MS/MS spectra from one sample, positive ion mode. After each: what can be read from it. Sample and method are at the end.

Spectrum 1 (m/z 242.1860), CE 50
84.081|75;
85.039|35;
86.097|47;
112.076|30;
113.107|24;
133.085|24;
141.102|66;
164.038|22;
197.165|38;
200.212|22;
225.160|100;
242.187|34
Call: Likely formula C12H23N3O2 ([M+H]+, ion C12H24N3O2+). Estimated probability 0.73. It comes off at 0.2 min.
Assigned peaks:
  242.187 C12H24N3O2+ precursor
  225.160 C12H21N2O2+ (loss of NH3)
  197.165 C11H21N2O+ (loss of CH3NO)
  141.102 C7H13N2O+
  113.107 C6H13N2+
  112.076 C6H10NO+
  86.097 C5H12N+
  85.039 C3H5N2O+
  84.081 C5H10N+
Ranked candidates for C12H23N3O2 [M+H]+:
  0.34 3-(4-aminobutyl)-6-(2-methylpropyl)piperazine-2,5-dione, CC(C)CC1NC(=O)C(CCCCN)NC1=O
  0.12 3-(4-aminobutyl)-6-[(2S)-butan-2-yl]piperazine-2,5-dione, CCC(C)C1NC(=O)C(CCCCN)NC1=O (in silico)
  0.54 none of these

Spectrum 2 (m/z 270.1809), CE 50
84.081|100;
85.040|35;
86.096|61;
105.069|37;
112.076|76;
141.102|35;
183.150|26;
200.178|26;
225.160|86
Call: The ion is C13H24N3O3+. Class: Carboxylic acids and derivatives. Estimated probability 0.94. It comes off at 0.2 min.
Assigned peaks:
  225.160 C12H21N2O2+ (loss of CH3NO)
  183.150 C10H19N2O+ (loss of C3H5NO2)
  141.102 C7H13N2O+
  112.076 C6H10NO+
  105.069 C8H9+
  86.096 C5H12N+
  85.040 C3H5N2O+
  84.081 C5H10N+

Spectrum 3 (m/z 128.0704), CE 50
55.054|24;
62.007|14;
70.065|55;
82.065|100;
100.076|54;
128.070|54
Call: Likely formula C6H9NO2 ([M+H]+, ion C6H10NO2+). Estimated probability 0.79. It comes off at 0.2 min.
Assigned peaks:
  128.070 C6H10NO2+ precursor
  100.076 C5H10NO+ (loss of CO)
  82.065 C5H8N+ (loss of CH2O2)
  70.065 C4H8N+ (loss of C2H2O2)
  55.054 C4H7+ (loss of C2H3NO2)

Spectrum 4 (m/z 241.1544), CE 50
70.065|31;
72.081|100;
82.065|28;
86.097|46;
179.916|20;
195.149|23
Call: The ion is C12H21N2O3+. Class: Carboxylic acids and derivatives. Estimated probability 1.00. It comes off at 0.2 min.
Assigned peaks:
  195.149 C11H19N2O+ (loss of CH2O2)
  86.097 C5H12N+
  82.065 C5H8N+
  72.081 C4H10N+
  70.065 C4H8N+

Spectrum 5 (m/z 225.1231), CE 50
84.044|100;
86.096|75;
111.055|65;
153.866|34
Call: The ion is C11H17N2O3+. Estimated probability 0.99. It comes off at 0.2 min.
Assigned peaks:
  111.055 C5H7N2O+
  86.096 C5H12N+
  84.044 C4H6NO+

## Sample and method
Organism or sample type: Escherichia coli
Acquired on: Thermo Orbitrap Exploris 240
Run details: time: 2 h; treatment: untreated growth control; strain: clinical isolate; material: culture supernatant; timepoint: 2h
Dataset: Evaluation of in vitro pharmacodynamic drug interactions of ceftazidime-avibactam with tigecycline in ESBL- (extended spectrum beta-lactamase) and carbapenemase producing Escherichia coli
